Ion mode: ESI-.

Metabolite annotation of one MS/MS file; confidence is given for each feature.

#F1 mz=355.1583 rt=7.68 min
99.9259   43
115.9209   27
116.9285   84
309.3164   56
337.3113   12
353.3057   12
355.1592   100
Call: Not annotated.

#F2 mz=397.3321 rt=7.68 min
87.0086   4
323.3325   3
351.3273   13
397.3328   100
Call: Composition C24H45O4-; not identified further. Class: Fatty Acyls.
Assigned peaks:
87.0086 = C3H3O3-
323.3325 = C22H43O- loss of C2H2O3
351.3273 = C23H43O2- loss of CH2O2
397.3328 = precursor

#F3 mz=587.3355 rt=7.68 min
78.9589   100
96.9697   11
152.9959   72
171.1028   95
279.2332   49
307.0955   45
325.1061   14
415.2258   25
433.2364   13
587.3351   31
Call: Composition C30H52O9P-; not identified further. Class: Glycerophospholipids.
Assigned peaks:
78.9589 = O3P-
96.9697 = H2O4P-
152.9959 = C3H6O5P-
171.1028 = C9H15O3-
279.2332 = C18H31O2-
307.0955 = C12H20O7P-
325.1061 = C12H22O8P-
415.2258 = C21H36O6P-
433.2364 = C21H38O7P-
587.3351 = precursor

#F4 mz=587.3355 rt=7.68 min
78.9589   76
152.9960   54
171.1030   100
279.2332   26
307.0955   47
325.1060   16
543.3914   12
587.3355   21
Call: Composition C30H52O9P-; not identified further. Class: Glycerophospholipids.
Assigned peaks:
78.9589 = O3P-
152.9960 = C3H6O5P-
171.1030 = C9H15O3-
279.2332 = C18H31O2-
307.0955 = C12H20O7P-
325.1060 = C12H22O8P-
587.3355 = precursor

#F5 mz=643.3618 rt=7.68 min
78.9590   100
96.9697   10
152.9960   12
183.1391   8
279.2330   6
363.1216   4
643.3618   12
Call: Ion C33H56O10P-, likely [M-H]- of C33H57O10P; structure open. Class: Glycerophospholipids.
Assigned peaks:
78.9590 = O3P-
96.9697 = H2O4P-
152.9960 = C3H6O5P-
183.1391 = C11H19O2-
279.2330 = C18H31O2-
363.1216 = C15H24O8P-
643.3618 = precursor

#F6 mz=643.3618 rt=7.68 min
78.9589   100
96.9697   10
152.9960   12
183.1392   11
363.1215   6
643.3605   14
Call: Ion C33H56O10P-, likely [M-H]- of C33H57O10P; structure open. Class: Glycerophospholipids.
Assigned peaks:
78.9589 = O3P-
96.9697 = H2O4P-
152.9960 = C3H6O5P-
183.1392 = C11H19O2-
363.1215 = C15H24O8P-
643.3605 = precursor

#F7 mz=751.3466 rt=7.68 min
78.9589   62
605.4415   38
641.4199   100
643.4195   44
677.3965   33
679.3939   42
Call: Not annotated.

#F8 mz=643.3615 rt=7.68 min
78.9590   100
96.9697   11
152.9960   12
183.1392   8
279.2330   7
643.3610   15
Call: Ion C33H56O10P-, likely [M-H]- of C33H57O10P; structure open. Class: Glycerophospholipids.
Assigned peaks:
78.9590 = O3P-
96.9697 = H2O4P-
152.9960 = C3H6O5P-
183.1392 = C11H19O2-
279.2330 = C18H31O2-
643.3610 = precursor

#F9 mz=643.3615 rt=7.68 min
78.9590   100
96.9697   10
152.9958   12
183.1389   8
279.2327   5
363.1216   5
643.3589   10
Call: Ion C33H56O10P-, likely [M-H]- of C33H57O10P; structure open. Class: Glycerophospholipids.
Assigned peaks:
78.9590 = O3P-
96.9697 = H2O4P-
152.9958 = C3H6O5P-
183.1389 = C11H19O2-
279.2327 = C18H31O2-
363.1216 = C15H24O8P-
643.3589 = precursor

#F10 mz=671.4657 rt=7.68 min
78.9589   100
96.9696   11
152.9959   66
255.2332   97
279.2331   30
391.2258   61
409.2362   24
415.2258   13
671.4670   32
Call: phosphatidic acid; PA 16:0_18:2; C37H69O8P; [M-H]-. Double-bond positions are not determined.
Assigned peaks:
78.9589 = O3P-
96.9696 = H2O4P-
152.9959 = C3H6O5P-
255.2332 = C16H31O2-
279.2331 = C18H31O2-
391.2258 = C19H36O6P-
409.2362 = C19H38O7P-
415.2258 = C21H36O6P-
671.4670 = precursor

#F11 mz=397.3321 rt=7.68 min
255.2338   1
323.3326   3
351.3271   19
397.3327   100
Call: Composition C24H45O4-; not identified further. Class: Fatty Acyls.
Assigned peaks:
255.2338 = C16H31O2-
323.3326 = C22H43O- loss of C2H2O3
351.3271 = C23H43O2- loss of CH2O2
397.3327 = precursor

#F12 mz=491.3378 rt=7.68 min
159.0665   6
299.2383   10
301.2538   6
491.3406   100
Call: Composition C29H47O6-; not identified further.
Assigned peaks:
159.0665 = C7H11O4-
299.2383 = C21H31O-
301.2538 = C21H33O-
491.3406 = precursor

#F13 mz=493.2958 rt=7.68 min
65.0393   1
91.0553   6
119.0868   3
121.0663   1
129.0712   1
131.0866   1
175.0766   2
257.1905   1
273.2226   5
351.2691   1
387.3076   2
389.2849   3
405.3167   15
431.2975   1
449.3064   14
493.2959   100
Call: Ion C31H41O5-, likely [M-H]- of C31H42O5; structure open.
Assigned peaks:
65.0393 = C5H5-
91.0553 = C7H7-
119.0868 = C9H11-
121.0663 = C8H9O-
129.0712 = C10H9-
131.0866 = C10H11-
175.0766 = C11H11O2-
257.1905 = C18H25O-
273.2226 = C19H29O-
351.2691 = C25H35O-
389.2849 = C28H37O-
405.3167 = C29H41O- loss of C2O4
449.3064 = C30H41O3- loss of CO2
493.2959 = precursor

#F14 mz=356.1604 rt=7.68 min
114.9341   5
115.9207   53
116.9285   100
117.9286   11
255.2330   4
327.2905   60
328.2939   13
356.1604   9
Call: Unassigned.

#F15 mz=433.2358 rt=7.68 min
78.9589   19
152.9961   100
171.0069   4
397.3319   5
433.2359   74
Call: Ion C21H38O7P-, likely [M-H]- of C21H39O7P; structure open. Class: Glycerophospholipids.
Assigned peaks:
78.9589 = O3P-
152.9961 = C3H6O5P-
171.0069 = C3H8O6P-
433.2359 = precursor

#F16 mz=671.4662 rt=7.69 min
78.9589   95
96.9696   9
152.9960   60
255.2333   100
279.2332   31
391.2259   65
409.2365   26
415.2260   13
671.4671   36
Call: Lipid: PA 16:0_18:2 (C37H69O8P, [M-H]-).
Assigned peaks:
78.9589 = O3P-
96.9696 = H2O4P-
152.9960 = C3H6O5P-
255.2333 = C16H31O2-
279.2332 = C18H31O2-
391.2259 = C19H36O6P-
409.2365 = C19H38O7P-
415.2260 = C21H36O6P-
671.4671 = precursor

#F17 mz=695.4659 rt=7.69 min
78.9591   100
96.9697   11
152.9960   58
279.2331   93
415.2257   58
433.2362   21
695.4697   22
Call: [M-H]- of PA 18:2_18:2, C39H69O8P (rule-based lipid annotation).
Assigned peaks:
78.9591 = O3P-
96.9697 = H2O4P-
152.9960 = C3H6O5P-
279.2331 = C18H31O2-
415.2257 = C21H36O6P-
433.2362 = C21H38O7P-
695.4697 = precursor

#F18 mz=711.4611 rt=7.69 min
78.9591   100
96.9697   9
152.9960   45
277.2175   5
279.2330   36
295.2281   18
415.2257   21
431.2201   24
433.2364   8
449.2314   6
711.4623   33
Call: Composition C39H68O9P-; not identified further. Class: Glycerophospholipids.
Assigned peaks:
78.9591 = O3P-
96.9697 = H2O4P-
152.9960 = C3H6O5P-
277.2175 = C18H29O2-
279.2330 = C18H31O2-
295.2281 = C18H31O3-
415.2257 = C21H36O6P-
431.2201 = C21H36O7P-
433.2364 = C21H38O7P-
449.2314 = C21H38O8P-
711.4623 = precursor

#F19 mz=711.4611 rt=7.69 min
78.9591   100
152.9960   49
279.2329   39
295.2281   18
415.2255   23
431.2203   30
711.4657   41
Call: Composition C39H68O9P-; not identified further. Class: Glycerophospholipids.
Assigned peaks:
78.9591 = O3P-
152.9960 = C3H6O5P-
279.2329 = C18H31O2-
295.2281 = C18H31O3-
415.2255 = C21H36O6P-
431.2203 = C21H36O7P-
711.4657 = precursor

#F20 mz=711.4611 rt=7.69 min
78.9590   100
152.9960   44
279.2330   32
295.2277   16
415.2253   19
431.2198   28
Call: Composition C39H68O9P-; not identified further. Class: Glycerophospholipids.
Assigned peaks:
78.9590 = O3P-
152.9960 = C3H6O5P-
279.2330 = C18H31O2-
295.2277 = C18H31O3-
415.2253 = C21H36O6P-
431.2198 = C21H36O7P-
